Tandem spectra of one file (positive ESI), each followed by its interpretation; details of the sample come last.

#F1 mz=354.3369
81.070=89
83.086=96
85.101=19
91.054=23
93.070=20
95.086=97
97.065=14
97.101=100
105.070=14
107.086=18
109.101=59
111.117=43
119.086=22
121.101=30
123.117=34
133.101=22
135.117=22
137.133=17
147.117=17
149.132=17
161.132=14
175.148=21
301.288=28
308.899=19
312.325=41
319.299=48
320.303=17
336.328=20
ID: Ion formula C22H44NO2+; adduct and structure open. tR 341 s.
Assigned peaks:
- 81.070: C6H9+
- 83.086: C6H11+
- 85.101: C6H13+
- 91.054: C7H7+
- 93.070: C7H9+
- 95.086: C7H11+
- 97.065: C6H9O+
- 97.101: C7H13+
- 105.070: C8H9+
- 107.086: C8H11+
- 109.101: C8H13+
- 111.117: C8H15+
- 119.086: C9H11+
- 121.101: C9H13+
- 123.117: C9H15+
- 133.101: C10H13+
- 135.117: C10H15+
- 137.133: C10H17+
- 147.117: C11H15+
- 149.132: C11H17+
- 161.132: C12H17+
- 175.148: C13H19+
- 301.288: C22H37+ (2 H2O + NH3 lost)
- 312.325: C20H42NO+ (C2H2O lost)
- 319.299: C22H39O+ (H2O + NH3 lost)
- 336.328: C22H42NO+ (H2O lost)

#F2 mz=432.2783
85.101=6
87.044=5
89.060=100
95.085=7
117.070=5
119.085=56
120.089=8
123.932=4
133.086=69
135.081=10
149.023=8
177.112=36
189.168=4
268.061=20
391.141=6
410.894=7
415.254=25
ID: Nonaethylene glycol, OCCOCCOCCOCCOCCOCCOCCOCCOCCO or a close isomer (C18H38O10, [M+NH4]+). Class: Organooxygen compounds. tR 292 s.
Assigned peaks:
- 85.101: C6H13+
- 87.044: C4H7O2+
- 89.060: C4H9O2+
- 95.085: C7H11+
- 117.070: C9H9+
- 119.085: C9H11+
- 133.086: C6H13O3+
- 135.081: C9H11O+
- 149.023: C8H5O3+
- 177.112: C8H17O4+
- 415.254: C18H39O10+ (NH3 lost)
Possible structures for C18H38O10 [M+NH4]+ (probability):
- Nonaethylene glycol, OCCOCCOCCOCCOCCOCCOCCOCCOCCO: 0.45
- other: 0.55

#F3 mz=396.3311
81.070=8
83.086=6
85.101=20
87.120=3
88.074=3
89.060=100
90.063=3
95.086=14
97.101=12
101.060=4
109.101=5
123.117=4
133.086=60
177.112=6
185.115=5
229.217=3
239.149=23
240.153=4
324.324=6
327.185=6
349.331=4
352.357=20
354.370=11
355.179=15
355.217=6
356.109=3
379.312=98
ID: C20H46NO6+; most likely C20H42O6 as [M+NH4]+. No structure assigned. Class: Organooxygen compounds. tR 314 s.
Assigned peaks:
- 81.070: C6H9+
- 83.086: C6H11+
- 85.101: C6H13+
- 89.060: C4H9O2+
- 95.086: C7H11+
- 97.101: C7H13+
- 109.101: C8H13+
- 123.117: C9H15+
- 133.086: C6H13O3+
- 177.112: C8H17O4+
- 239.149: C10H23O6+
Possible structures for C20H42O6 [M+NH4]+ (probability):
- 2-[2-[2-[2-(2-decoxyethoxy)ethoxy]ethoxy]ethoxy]ethanol, CCCCCCCCCCOCCOCCOCCOCCOCCO: 0.26
- CCCCCCC(C)CCOCCOCCOCCOCCOCCO: 0.07
- CCC(C)CCCCCCOCCOCCOCCOCCOCCO: 0.06
- CC(C)CCCC(C)CCOCCOCCOCCOCCOCCO: 0.05
- CC(C)CCCCCCCOCCOCCOCCOCCOCCO: 0.03
- other: 0.53

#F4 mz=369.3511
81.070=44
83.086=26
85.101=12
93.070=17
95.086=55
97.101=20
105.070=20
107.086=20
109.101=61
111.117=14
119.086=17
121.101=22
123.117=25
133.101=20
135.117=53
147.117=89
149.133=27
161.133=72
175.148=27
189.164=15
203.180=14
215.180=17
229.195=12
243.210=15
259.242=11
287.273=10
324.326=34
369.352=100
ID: Ion formula C27H45+; adduct and structure open. Class: Steroids and steroid derivatives. tR 549 s.
Assigned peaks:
- 81.070: C6H9+
- 83.086: C6H11+
- 85.101: C6H13+
- 93.070: C7H9+
- 95.086: C7H11+
- 97.101: C7H13+
- 105.070: C8H9+
- 107.086: C8H11+
- 109.101: C8H13+
- 111.117: C8H15+
- 119.086: C9H11+
- 121.101: C9H13+
- 123.117: C9H15+
- 133.101: C10H13+
- 135.117: C10H15+
- 147.117: C11H15+
- 149.133: C11H17+
- 161.133: C12H17+
- 175.148: C13H19+
- 189.164: C14H21+
- 203.180: C15H23+
- 215.180: C16H23+
- 229.195: C17H25+
- 243.210: C18H27+
- 259.242: C19H31+
- 287.273: C21H35+ (C6H10 lost)
- 369.352: C27H45+ precursor

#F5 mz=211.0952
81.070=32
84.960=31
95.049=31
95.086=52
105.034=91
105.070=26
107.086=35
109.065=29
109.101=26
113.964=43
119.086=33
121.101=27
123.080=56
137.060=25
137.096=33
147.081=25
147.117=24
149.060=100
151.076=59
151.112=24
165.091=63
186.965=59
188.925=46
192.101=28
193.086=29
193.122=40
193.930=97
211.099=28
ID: Ion formula C11H15O4+; adduct and structure open. tR 675 s.
Assigned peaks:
- 81.070: C6H9+
- 95.049: C6H7O+
- 95.086: C7H11+
- 105.034: C7H5O+
- 105.070: C8H9+
- 107.086: C8H11+
- 109.065: C7H9O+
- 109.101: C8H13+
- 119.086: C9H11+ (C2H4O4 lost)
- 121.101: C9H13+ (C2H2O4 lost)
- 123.080: C8H11O+ (C3H4O3 lost)
- 137.060: C8H9O2+ (C3H6O2 lost)
- 137.096: C9H13O+ (C2H2O3 lost)
- 147.081: C10H11O+ (CH2O2 + H2O lost)
- 149.060: C9H9O2+ (C2H6O2 lost)
- 151.076: C9H11O2+ (C2H4O2 lost)
- 165.091: C10H13O2+ (CH2O2 lost)
- 193.086: C11H13O3+ (H2O lost)
- 211.099: C11H15O4+ precursor

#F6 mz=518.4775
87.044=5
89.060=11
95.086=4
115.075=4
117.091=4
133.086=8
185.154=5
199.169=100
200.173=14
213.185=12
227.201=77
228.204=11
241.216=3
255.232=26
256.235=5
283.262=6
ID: C30H64NO5+; most likely C30H60O5 as [M+NH4]+. No structure assigned. Class: Fatty Acyls. tR 333 s.
Assigned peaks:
- 87.044: C4H7O2+
- 95.086: C7H11+
- 115.075: C6H11O2+
- 185.154: C11H21O2+
- 199.169: C12H23O2+
- 213.185: C13H25O2+
- 227.201: C14H27O2+
- 255.232: C16H31O2+
- 283.262: C18H35O2+
Possible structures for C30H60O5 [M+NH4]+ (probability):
- 2-[2-(2-dodecoxyethoxy)ethoxy]ethyl dodecanoate, CCCCCCCCCCCCOCCOCCOCCOC(=O)CCCCCCCCCCC: 0.45
- 2-[2-(2-tetradecoxyethoxy)ethoxy]ethyl decanoate, CCCCCCCCCCCCCCOCCOCCOCCOC(=O)CCCCCCCCC: 0.06
- CCCCCCCCCCCCCCCCCCCCCCCC(=O)OCCOCCOCCO (in silico): 0.05
- other: 0.44

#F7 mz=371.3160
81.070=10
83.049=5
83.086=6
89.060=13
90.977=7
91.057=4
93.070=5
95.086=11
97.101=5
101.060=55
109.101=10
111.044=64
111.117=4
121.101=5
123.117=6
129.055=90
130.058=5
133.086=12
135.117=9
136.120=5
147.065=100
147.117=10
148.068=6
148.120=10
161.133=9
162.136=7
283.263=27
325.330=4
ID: C22H43O4+; most likely C22H42O4 as [M+H]+. No structure assigned. Class: Fatty Acyls. tR 550 s.
Assigned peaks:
- 81.070: C6H9+
- 83.049: C5H7O+
- 83.086: C6H11+
- 93.070: C7H9+
- 95.086: C7H11+
- 97.101: C7H13+
- 101.060: C5H9O2+
- 109.101: C8H13+
- 111.044: C6H7O2+
- 111.117: C8H15+
- 121.101: C9H13+
- 123.117: C9H15+
- 129.055: C6H9O3+
- 135.117: C10H15+
- 147.065: C6H11O4+
- 147.117: C11H15+
- 161.133: C12H17+
- 283.263: C18H35O2+ (C4H8O2 lost)
Possible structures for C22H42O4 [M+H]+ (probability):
- Di(2-ethylhexyl) adipate, CCCCC(CC)COC(=O)CCCCC(=O)OCC(CC)CCCC: 0.30
- bis(2,2,4-trimethylpentyl) hexanedioate, CC(C)CC(C)(C)COC(=O)CCCCC(=O)OCC(C)(C)CC(C)C: 0.05
- Dioctyl adipate, CCCCCCCCOC(=O)CCCCC(=O)OCCCCCCCC: 0.04
- other: 0.61

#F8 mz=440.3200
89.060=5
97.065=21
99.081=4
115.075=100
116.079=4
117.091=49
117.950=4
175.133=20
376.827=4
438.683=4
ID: C21H46NO8+; most likely C21H42O8 as [M+NH4]+. No structure assigned. Class: Organooxygen compounds. tR 479 s.
Assigned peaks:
- 89.060: C4H9O2+
- 97.065: C6H9O+
- 99.081: C6H11O+
- 115.075: C6H11O2+
- 117.091: C6H13O2+
- 175.133: C9H19O3+
Possible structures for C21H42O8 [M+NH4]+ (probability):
- CC(O)COC(C)COC(C)COC(C)COC(C)COC(C)COCC1CO1 (in silico): 0.13
- other: 0.87

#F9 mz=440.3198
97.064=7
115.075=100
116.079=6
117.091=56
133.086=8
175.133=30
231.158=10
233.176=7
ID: C21H46NO8+; most likely C21H42O8 as [M+NH4]+. No structure assigned. Class: Organooxygen compounds. tR 278 s.
Assigned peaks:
- 97.064: C6H9O+
- 115.075: C6H11O2+
- 117.091: C6H13O2+
- 133.086: C6H13O3+
- 175.133: C9H19O3+
- 231.158: C12H23O4+
- 233.176: C12H25O4+
Possible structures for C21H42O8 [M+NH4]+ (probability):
- CC(O)COC(C)COC(C)COC(C)COC(C)COC(C)COCC1CO1 (in silico): 0.13
- other: 0.87

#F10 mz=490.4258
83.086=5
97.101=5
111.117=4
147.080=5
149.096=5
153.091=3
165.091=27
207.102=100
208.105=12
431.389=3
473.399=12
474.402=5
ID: C31H52O3, seen as [M+NH4]+. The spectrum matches alpha-TOCHOPHERYL ACETATE, CC(=O)Oc1c(C)c(C)c2c(c1C)CCC(C)(CCCC(C)CCCC(C)CCCC(C)C)O2 (MSI level 2). Chain, branch and double-bond positions are not determined. Belongs to Lipids and lipid-like molecules > Prenol lipids. tR 576 s.
Assigned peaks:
- 83.086: C6H11+
- 97.101: C7H13+
- 111.117: C8H15+
- 147.080: C10H11O+
- 149.096: C10H13O+
- 153.091: C9H13O2+
- 165.091: C10H13O2+
- 207.102: C12H15O3+
- 431.389: C29H51O2+ (C2H5NO lost)

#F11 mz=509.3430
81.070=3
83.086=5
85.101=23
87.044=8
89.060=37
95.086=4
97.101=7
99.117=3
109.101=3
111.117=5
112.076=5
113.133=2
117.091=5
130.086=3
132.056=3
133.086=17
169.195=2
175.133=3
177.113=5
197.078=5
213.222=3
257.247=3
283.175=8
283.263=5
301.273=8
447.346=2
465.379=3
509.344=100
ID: Ion formula probably C27H50NaO7+. tR 163 s.
Assigned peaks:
- 81.070: C6H9+
- 83.086: C6H11+
- 85.101: C6H13+
- 87.044: C4H7O2+
- 95.086: C7H11+
- 97.101: C7H13+
- 99.117: C7H15+
- 109.101: C8H13+
- 111.117: C8H15+
- 113.133: C8H17+
- 117.091: C6H13O2+
- 169.195: C12H25+
- 175.133: C9H19O3+
- 197.078: C8H14NaO4+
- 213.222: C14H29O+
- 257.247: C16H33O2+
- 283.175: C12H27O7+
- 283.263: C18H35O2+
- 301.273: C18H37O3+
- 447.346: C26H48NaO4+ (CH2O3 lost)
- 509.344: C27H50NaO7+ precursor

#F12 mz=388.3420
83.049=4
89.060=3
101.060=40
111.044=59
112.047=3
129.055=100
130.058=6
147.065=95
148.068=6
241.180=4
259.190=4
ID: Di(2-ethylhexyl) adipate, CCCCC(CC)COC(=O)CCCCC(=O)OCC(CC)CCCC or a close isomer (C22H42O4, [M+NH4]+). Class: Fatty Acyls. tR 342 s.
Assigned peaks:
- 83.049: C5H7O+
- 101.060: C5H9O2+
- 111.044: C6H7O2+
- 129.055: C6H9O3+
- 147.065: C6H11O4+
Possible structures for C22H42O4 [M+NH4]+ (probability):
- Di(2-ethylhexyl) adipate, CCCCC(CC)COC(=O)CCCCC(=O)OCC(CC)CCCC: 0.46
- other: 0.54

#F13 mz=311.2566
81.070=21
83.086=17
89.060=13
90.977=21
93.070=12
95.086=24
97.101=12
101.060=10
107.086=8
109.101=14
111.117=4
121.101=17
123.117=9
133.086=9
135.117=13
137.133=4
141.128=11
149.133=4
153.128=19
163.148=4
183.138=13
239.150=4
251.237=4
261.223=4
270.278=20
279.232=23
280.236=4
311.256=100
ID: Ion formula C19H35O3+; adduct and structure open. tR 565 s.
Assigned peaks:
- 81.070: C6H9+
- 83.086: C6H11+
- 93.070: C7H9+
- 95.086: C7H11+
- 97.101: C7H13+
- 101.060: C5H9O2+
- 107.086: C8H11+
- 109.101: C8H13+
- 111.117: C8H15+
- 121.101: C9H13+
- 123.117: C9H15+
- 135.117: C10H15+
- 137.133: C10H17+
- 141.128: C9H17O+
- 149.133: C11H17+
- 153.128: C10H17O+
- 163.148: C12H19+
- 183.138: C11H19O2+
- 251.237: C17H31O+ (C2H4O2 lost)
- 261.223: C18H29O+ (CH6O2 lost)
- 279.232: C18H31O2+ (CH4O lost)
- 311.256: C19H35O3+ precursor

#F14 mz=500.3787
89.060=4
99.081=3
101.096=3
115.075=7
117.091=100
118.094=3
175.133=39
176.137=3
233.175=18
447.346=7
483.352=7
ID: PPG (8), CC(O)COC(C)COC(C)COC(C)COC(C)COC(C)COC(C)COC(C)CO or a close isomer (C24H50O9, [M+NH4]+). Class: Organooxygen compounds. tR 280 s.
Assigned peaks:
- 115.075: C6H11O2+
- 117.091: C6H13O2+
- 175.133: C9H19O3+
- 233.175: C12H25O4+
- 483.352: C24H51O9+ (NH3 lost)
Possible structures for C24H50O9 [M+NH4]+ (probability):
- PPG (8), CC(O)COC(C)COC(C)COC(C)COC(C)COC(C)COC(C)COC(C)CO: 0.38
- OCCCOCCCOCCCOCCCOCCCOCCCOCCCOCCCO: 0.05
- CC(O)COC(C)COC(C)COC(C)COCC(C)OCC(C)OCC(C)OCC(C)O: 0.04
- other: 0.53

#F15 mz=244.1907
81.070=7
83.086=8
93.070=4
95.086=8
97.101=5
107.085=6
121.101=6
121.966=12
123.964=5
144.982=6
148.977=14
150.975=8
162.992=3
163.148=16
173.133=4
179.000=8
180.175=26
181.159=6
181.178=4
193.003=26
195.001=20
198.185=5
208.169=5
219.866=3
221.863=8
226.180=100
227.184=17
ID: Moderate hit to N-Undecanoylglycine, CCCCCCCCCCC(=O)NCC(=O)O; C13H25NO3 as [M+H]+. The formula is firmer than the structure. Chain isomers are possible. (Organic acids and derivatives / Carboxylic acids and derivatives). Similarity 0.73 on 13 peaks. tR 274 s.
Assigned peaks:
- 81.070: C6H9+
- 83.086: C6H11+
- 95.086: C7H11+
- 97.101: C7H13+
- 107.085: C8H11+
- 121.101: C9H13+
- 163.148: C12H19+ (CH7NO3 lost)
- 173.133: C13H17+ (H9NO3 lost)
- 180.175: C12H22N+ (CH2O2 + H2O lost)
- 181.159: C12H21O+ (CH5NO2 lost)
- 198.185: C12H24NO+ (CH2O2 lost)
- 226.180: C13H24NO2+ (H2O lost)

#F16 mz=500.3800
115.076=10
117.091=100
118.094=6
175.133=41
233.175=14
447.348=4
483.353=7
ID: PPG (8), CC(O)COC(C)COC(C)COC(C)COC(C)COC(C)COC(C)COC(C)CO or a close isomer (C24H50O9, [M+NH4]+). Class: Organooxygen compounds. tR 482 s.
Assigned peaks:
- 115.076: C6H11O2+
- 117.091: C6H13O2+
- 175.133: C9H19O3+
- 233.175: C12H25O4+
- 483.353: C24H51O9+ (NH3 lost)
Possible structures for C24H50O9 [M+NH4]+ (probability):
- PPG (8), CC(O)COC(C)COC(C)COC(C)COC(C)COC(C)COC(C)COC(C)CO: 0.38
- OCCCOCCCOCCCOCCCOCCCOCCCOCCCOCCCO: 0.05
- CC(O)COC(C)COC(C)COC(C)COCC(C)OCC(C)OCC(C)OCC(C)O: 0.04
- other: 0.53

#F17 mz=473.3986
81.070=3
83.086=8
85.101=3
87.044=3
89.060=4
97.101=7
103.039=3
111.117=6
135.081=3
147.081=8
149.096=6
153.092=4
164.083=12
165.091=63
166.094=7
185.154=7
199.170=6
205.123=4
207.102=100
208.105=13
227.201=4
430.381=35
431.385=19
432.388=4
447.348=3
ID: C31H52O3, [M+H]+: alpha-TOCHOPHERYL ACETATE or an isomer (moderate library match). CC(=O)Oc1c(C)c(C)c2c(c1C)CCC(C)(CCCC(C)CCCC(C)CCCC(C)C)O2 The spectrum does not place double bonds or branches. Belongs to Lipids and lipid-like molecules > Prenol lipids. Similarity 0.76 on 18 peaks. tR 575 s.
Assigned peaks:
- 81.070: C6H9+
- 83.086: C6H11+
- 85.101: C6H13+
- 97.101: C7H13+
- 111.117: C8H15+
- 135.081: C9H11O+
- 147.081: C10H11O+
- 149.096: C10H13O+
- 153.092: C9H13O2+
- 165.091: C10H13O2+
- 207.102: C12H15O3+
- 431.385: C29H51O2+ (C2H2O lost)

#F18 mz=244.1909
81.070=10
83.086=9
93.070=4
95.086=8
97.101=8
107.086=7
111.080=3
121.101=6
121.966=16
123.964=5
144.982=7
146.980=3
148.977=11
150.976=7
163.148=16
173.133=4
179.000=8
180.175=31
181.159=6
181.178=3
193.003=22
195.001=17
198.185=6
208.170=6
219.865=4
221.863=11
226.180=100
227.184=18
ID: [M+H]+ of C13H25NO3. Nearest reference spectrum N-Undecanoylglycine, CCCCCCCCCCC(=O)NCC(=O)O; the fit is partial, so an isomer is as likely. Chain, branch and double-bond positions are not determined. Compound class: Organic acids and derivatives / Carboxylic acids and derivatives. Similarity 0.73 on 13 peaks. tR 474 s.
Assigned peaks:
- 81.070: C6H9+
- 83.086: C6H11+
- 95.086: C7H11+
- 97.101: C7H13+
- 107.086: C8H11+
- 111.080: C7H11O+
- 121.101: C9H13+
- 163.148: C12H19+ (CH7NO3 lost)
- 173.133: C13H17+ (H9NO3 lost)
- 180.175: C12H22N+ (CH2O2 + H2O lost)
- 181.159: C12H21O+ (CH5NO2 lost)
- 198.185: C12H24NO+ (CH2O2 lost)
- 226.180: C13H24NO2+ (H2O lost)

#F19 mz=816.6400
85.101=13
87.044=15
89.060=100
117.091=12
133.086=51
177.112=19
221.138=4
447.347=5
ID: C42H90NO13+; most likely C42H86O13 as [M+NH4]+. No structure assigned. Class: Organooxygen compounds. tR 348 s.
Assigned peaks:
- 85.101: C6H13+
- 87.044: C4H7O2+
- 89.060: C4H9O2+
- 117.091: C6H13O2+
- 133.086: C6H13O3+
- 177.112: C8H17O4+
- 447.347: C28H47O4+
Possible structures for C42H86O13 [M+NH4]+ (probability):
- CCCCCCCCCCCCCCCCCCOCCOCCOCCOCCOCCOCCOCCOCCOCCOCCOCCOCCO: 0.48
- CCCCCCCCC(CCCCCCCC)COCCOCCOCCOCCOCCOCCOCCOCCOCCOCCOCCOCCO: 0.03
- other: 0.49

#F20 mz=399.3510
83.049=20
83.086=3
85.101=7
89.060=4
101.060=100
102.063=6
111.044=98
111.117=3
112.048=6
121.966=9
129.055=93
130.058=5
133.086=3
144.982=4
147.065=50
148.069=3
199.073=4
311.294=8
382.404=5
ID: C24H47O4+; most likely C24H46O4 as [M+H]+. No structure assigned. Class: Fatty Acyls. tR 560 s.
Assigned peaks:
- 83.049: C5H7O+
- 85.101: C6H13+
- 101.060: C5H9O2+
- 111.044: C6H7O2+
- 129.055: C6H9O3+
- 147.065: C6H11O4+
- 311.294: C20H39O2+ (C4H8O2 lost)
Possible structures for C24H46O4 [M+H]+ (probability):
- bis(7-methyloctyl) hexanedioate, CC(C)CCCCCCOC(=O)CCCCC(=O)OCCCCCCC(C)C: 0.20
- dinonyl hexanedioate, CCCCCCCCCOC(=O)CCCCC(=O)OCCCCCCCCC: 0.04
- other: 0.76

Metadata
MS platform: Q Exactive
Run type: blank
Study: ONR RatStudy
Repository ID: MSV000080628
